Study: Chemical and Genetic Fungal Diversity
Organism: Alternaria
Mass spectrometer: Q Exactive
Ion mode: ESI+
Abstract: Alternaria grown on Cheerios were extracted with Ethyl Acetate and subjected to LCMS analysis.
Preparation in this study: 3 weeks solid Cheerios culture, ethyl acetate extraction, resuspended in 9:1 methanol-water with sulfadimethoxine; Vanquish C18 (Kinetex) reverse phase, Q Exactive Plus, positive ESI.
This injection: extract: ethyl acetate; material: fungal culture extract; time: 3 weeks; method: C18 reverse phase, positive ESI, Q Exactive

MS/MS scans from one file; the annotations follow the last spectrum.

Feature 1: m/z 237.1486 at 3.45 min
ABUNDANT (over 33%)	105.0699 [C8H9+] 159.1167 [C12H15+ (C2H6O3 lost)] 183.1167 [C14H15+ (3 H2O lost)] 201.1273 [C14H17O+ (2 H2O lost)] 219.1378 [C14H19O2+ (H2O lost)] 237.1483 [C14H21O3+ (precursor)]
LESS ABUNDANT (8 to 33%)	81.0699 [C6H9+] 93.0698 [C7H9+] 107.0855 [C8H11+] 117.0698 [C9H9+] 119.0855 [C9H11+] 123.0804 [C8H11O+] 131.0855 [C10H11+] 133.1011 [C10H13+] 135.0804 [C9H11O+] 145.1010 [C11H13+ (C3H8O3 lost)] 149.0960 [C10H13O+ (C4H8O2 lost)] 155.0854 [C12H11+ (C2H10O3 lost)] 157.1010 [C12H13+ (C2H8O3 lost)] 159.0806 [C11H11O+ (C3H10O2 lost)] 161.0959 [C11H13O+ (C3H8O2 lost)] 163.0752 [C10H11O2+ (C4H10O lost)] 173.1324 [C13H17+ (CH2O2 + H2O lost)] 177.0910 [C11H13O2+ (C3H8O lost)] 177.1272 [C12H17O+ (C2H4O2 lost)] 181.0858 [C10H13O3+ (C4H8 lost)] 191.1430 [C13H19O+ (CH2O2 lost)] 197.0808
Feature 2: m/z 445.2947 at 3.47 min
ABUNDANT (over 33%)	85.0648 [C5H9O+] 113.0597 [C6H9O2+] 159.1168 [C12H15+] 249.1637 267.1743 [C19H23O+] 279.2106 [C21H27+] 285.1848 [C19H25O2+] 297.2211 [C21H29O+] 391.2632 [C27H35O2+ (3 H2O lost)] 409.2740 [C27H37O3+ (2 H2O lost)] 427.2843 [C27H39O4+ (H2O lost)] 445.2949 [C27H41O5+ (precursor)]
LESS ABUNDANT (8 to 33%)	67.0544 [C5H7+] 81.0699 [C6H9+] 95.0492 [C6H7O+] 107.0856 [C8H11+] 123.0805 [C8H11O+] 133.1013 [C10H13+] 145.1012 [C11H13+] 147.0804 [C10H11O+] 157.1011 [C12H13+] 161.1325 [C12H17+] 207.1169 [C16H15+] 209.1325 [C16H17+] 268.1780 303.1951 [C19H27O3+] 369.2420 [C24H33O3+ (C3H8O2 lost)] 428.2877
Feature 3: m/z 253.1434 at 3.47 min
ABUNDANT (over 33%)	163.0753 [C10H11O2+ (C4H10O2 lost)] 189.1274 [C13H17O+ (CH2O2 + H2O lost)] 207.1379 [C13H19O2+ (CH2O2 lost)] 217.1222 [C14H17O2+ (2 H2O lost)] 235.1327 [C14H19O3+ (H2O lost)]
LESS ABUNDANT (8 to 33%)	57.0338 [C3H5O+] 81.0699 [C6H9+] 95.0855 [C7H11+] 105.0698 [C8H9+] 107.0856 [C8H11+] 109.0648 [C7H9O+] 117.0699 [C9H9+] 119.0855 [C9H11+] 133.1013 [C10H13+] 135.0805 [C9H11O+] 147.1168 [C11H15+] 157.1011 [C12H13+ (C2H8O4 lost)] 161.0961 [C11H13O+ (C3H8O3 lost)] 171.1167 [C13H15+ (CH6O4 lost)] 175.1116 [C12H15O+ (C2H6O3 lost)] 199.1117 [C14H15O+ (3 H2O lost)] 212.1278 236.1351 253.1408 [C14H21O4+ (precursor)]
LOW ABUNDANCE (up to 8%)	91.0541 [C7H7+] 145.1011 [C11H13+] 151.0751 [C9H11O2+] 193.1216 [C12H17O2+ (C2H4O2 lost)]
Feature 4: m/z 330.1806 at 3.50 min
ABUNDANT (over 33%)	144.0808 [C10H10N+]
LESS ABUNDANT (8 to 33%)	141.1023 [C7H13N2O+] 156.0809 [C11H10N+] 170.0600 [C11H8NO+] 171.0916 [C11H11N2+] 182.0601 [C12H8NO+] 313.1543 [C18H21N2O3+ (NH3 lost)]
LOW ABUNDANCE (up to 8%)	145.0844 163.0727 173.1073 [C11H13N2+] 271.0866 276.9958 293.1060 330.1779 [C18H24N3O3+ (precursor)]
Feature 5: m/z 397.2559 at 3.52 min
ABUNDANT (over 33%)	397.2560 [C20H38NaO6+ (precursor)]
LESS ABUNDANT (8 to 33%)	379.2456 [C20H36NaO5+ (H2O lost)]
LOW ABUNDANCE (up to 8%)	151.0724 [C7H12NaO2+] 195.0990 [C9H16NaO3+] 367.2462 [C19H36NaO5+ (CH2O lost)] 380.2479
Feature 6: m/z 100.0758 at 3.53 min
ABUNDANT (over 33%)	55.0545 [C4H7+ (CH3NO lost)] 57.0701 [C4H9+ (HNCO lost)] 83.0491 [C5H7O+ (NH3 lost)] 100.0756 [C5H10NO+ (precursor)]
LOW ABUNDANCE (up to 8%)	58.0290 [C2H4NO+ (C3H6 lost)] 69.0336 72.0808 [C4H10N+ (CO lost)]
Feature 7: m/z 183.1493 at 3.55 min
ABUNDANT (over 33%)	72.0808 [C4H10N+] 100.0757 [C5H10NO+ (C5H9N lost)]
LESS ABUNDANT (8 to 33%)	57.0702 [C4H9+] 156.1383 [C9H18NO+ (HCN lost)]
LOW ABUNDANCE (up to 8%)	83.0491 [C5H7O+] 123.0440
Feature 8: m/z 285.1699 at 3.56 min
ABUNDANT (over 33%)	109.1012 [C8H13+] 123.1168 [C9H15+] 203.1430 [C14H19O+ (CH6O4 lost)] 249.1484 [C15H21O3+ (2 H2O lost)] 267.1590 [C15H23O4+ (H2O lost)]
LESS ABUNDANT (8 to 33%)	67.0543 [C5H7+] 81.0699 [C6H9+] 86.0600 93.0699 [C7H9+] 95.0855 [C7H11+] 97.0648 [C6H9O+] 107.0855 [C8H11+] 125.0233 [C6H5O3+] 133.1012 [C10H13+] 135.1168 [C10H15+] 141.0546 [C7H9O3+] 151.1117 [C10H15O+] 153.0546 [C8H9O3+] 153.0909 [C9H13O2+] 163.1116 [C11H15O+] 185.1322 [C14H17+] 187.1329 [C10H19O3+ (C5H6O2 lost)] 193.1224 [C12H17O2+ (C3H8O3 lost)] 198.1126 223.1328 [C13H19O3+ (C2H6O2 lost)] 225.1122 [C12H17O4+ (C3H8O lost)] 250.1517 254.1750
Feature 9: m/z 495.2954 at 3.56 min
ABUNDANT (over 33%)	83.0491 [C5H7O+] 111.0441 [C6H7O2+] 173.0961 [C12H13O+] 223.1481 [C17H19+] 253.1950 [C19H25+] 265.1588 [C19H21O+] 283.1693 301.1798 [C19H25O3+] 313.2164 [C21H29O2+] 441.2630 [C27H37O5+ (3 H2O lost)]
LESS ABUNDANT (8 to 33%)	55.0545 [C4H7+] 109.1012 [C8H13+] 113.0596 [C6H9O2+] 123.0805 [C8H11O+] 129.0546 [C6H9O3+] 159.0806 [C11H11O+] 159.1018 [C8H15O3+] 161.0961 [C11H13O+] 171.1166 [C13H15+] 183.1166 [C14H15+] 185.1325 [C14H17+] 191.1067 [C12H15O2+] 199.1481 [C15H19+] 221.1326 [C17H17+] 423.2529 [C27H35O4+ (H8O4 lost)] 459.2740 [C27H39O6+ (2 H2O lost)] 477.2846 [C27H41O7+ (H2O lost)] 495.2958 [C27H43O8+ (precursor)]
Feature 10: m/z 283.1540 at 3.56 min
ABUNDANT (over 33%)	125.0233 [C6H5O3+] 247.1327 [C15H19O3+ (2 H2O lost)] 265.1432 [C15H21O4+ (H2O lost)]
LESS ABUNDANT (8 to 33%)	69.0335 [C4H5O+] 81.0699 [C6H9+] 86.0600 93.0699 [C7H9+] 95.0855 [C7H11+] 107.0855 [C8H11+] 109.1012 [C8H13+] 121.1012 123.1168 [C9H15+] 125.0960 [C8H13O+] 135.1168 [C10H15+] 141.0546 [C7H9O3+] 149.0961 [C10H13O+] 153.0546 [C8H9O3+] 163.1116 [C11H15O+] 165.0546 [C9H9O3+] 177.0892 179.0703 [C10H11O3+] 191.1067 [C12H15O2+ (C3H8O3 lost)] 198.1124 221.1171 [C13H17O3+ (C2H6O2 lost)] 223.0964 [C12H15O4+ (C3H8O lost)] 254.1751 266.1468 283.1527 [C15H23O5+ (precursor)]
Feature 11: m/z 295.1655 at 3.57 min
ABUNDANT (over 33%)	150.0913 [C9H12NO+] 164.1070 [C10H14NO+] 186.1125 [C9H16NO3+] 253.1546 [C13H21N2O3+ (C2H2O lost)] 267.1703 [C14H23N2O3+ (CO lost)]
LESS ABUNDANT (8 to 33%)	277.1551 [C15H21N2O3+ (H2O lost)] 295.1677 [C15H23N2O4+ (precursor)]
LOW ABUNDANCE (up to 8%)	86.0600 [C4H8NO+] 87.0440 104.0706 [C4H10NO2+] 124.0393 151.0949 165.1104 192.1017 [C11H14NO2+] 254.1582 268.1739
Feature 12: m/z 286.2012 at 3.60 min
ABUNDANT (over 33%)	113.0597 [C6H9O2+] 130.0651 [C9H8N+] 183.1381 [C11H19O2+] 223.1327 [C13H19O3+ (C2H9NO lost)]
LESS ABUNDANT (8 to 33%)	81.0699 [C6H9+] 86.0600 [C4H8NO+] 95.0855 [C7H11+] 107.0854 [C8H11+] 109.1012 [C8H13+] 123.1167 [C9H15+] 125.0961 [C8H13O+] 128.1068 [C7H14NO+] 137.1325 [C10H17+] 153.0545 [C8H9O3+] 163.0725 165.1273 [C11H17O+] 167.0338 184.1694 [C11H22NO+] 188.0709 241.0973 241.1422 249.1481 250.1521 267.1579 268.1599 268.1894 269.0928 286.2024 [C15H28NO4+ (precursor)]

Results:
1 (237.1486): Ion formula C14H21O3+; adduct and structure open.
2 (445.2947): Ion formula C27H41O5+; adduct and structure open. (p = 1.00)
3 (253.1434): Ion C14H21O4+, likely [M+H]+ of C14H20O4; structure open. (p = 0.97)
4 (330.1806): Ion C18H24N3O3+, likely [M+H]+ of C18H23N3O3; structure open. Likely class: Carboxylic acids and derivatives.
Ranked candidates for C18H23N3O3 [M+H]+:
- 0.10 CC(C)CC(NC(=O)C1Cc2c([nH]c3ccccc23)CN1)C(=O)O (in silico)
- 0.03 CCC(C)C(NC(=O)C1Cc2c([nH]c3ccccc23)CN1)C(=O)O (in silico)
- 0.87 not listed
5 (397.2559): Ion formula C20H38NaO6+; adduct and structure open. (p = 0.96)
6 (100.0758): Ion formula C5H10NO+; adduct and structure open. (p = 1.00)
7 (183.1493): Ion formula C10H19N2O+; adduct and structure open. (p = 1.00)
8 (285.1699): Ion formula C15H25O5+; adduct and structure open. (p = 1.00)
9 (495.2954): Ion formula C27H43O8+; adduct and structure open.
10 (283.1540): Ion formula C15H23O5+; adduct and structure open. (p = 0.99)
11 (295.1655): Ion C15H23N2O4+, likely [M+H]+ of C15H22N2O4; structure open.
12 (286.2012): Ion formula C15H28NO4+; adduct and structure open. (p = 0.99)
